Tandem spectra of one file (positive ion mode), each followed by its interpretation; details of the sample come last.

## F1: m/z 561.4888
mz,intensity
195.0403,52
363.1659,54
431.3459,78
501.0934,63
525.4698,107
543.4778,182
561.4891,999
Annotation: Ion formula C36H65O4+; adduct and structure open. (p = 0.92). Observed at 4.4 min.
Peak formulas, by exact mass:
- 525.4698 C36H61O2+ (loss of 2 H2O)
- 543.4778 C36H63O3+ (loss of H2O)
- 561.4891 C36H65O4+ (precursor)

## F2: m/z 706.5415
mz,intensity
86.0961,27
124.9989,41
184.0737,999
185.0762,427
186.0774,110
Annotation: phosphatidylcholine; PC 30:0; C38H76NO8P; [M+H]+. Observed at 5.4 min.
Peak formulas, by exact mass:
- 184.0737 C5H15NO4P+

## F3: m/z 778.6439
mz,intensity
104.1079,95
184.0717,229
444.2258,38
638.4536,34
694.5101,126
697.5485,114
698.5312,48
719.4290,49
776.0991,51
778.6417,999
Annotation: No confident match or formula. Observed at 5.1 min.

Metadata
Study organism: Homo sapiens/Rattus norvegicus
Method: QTOF positive mode
Project: Metabolomics Workbench ST000661 - GNPS - CHOICE clinical weight loss study
Tags: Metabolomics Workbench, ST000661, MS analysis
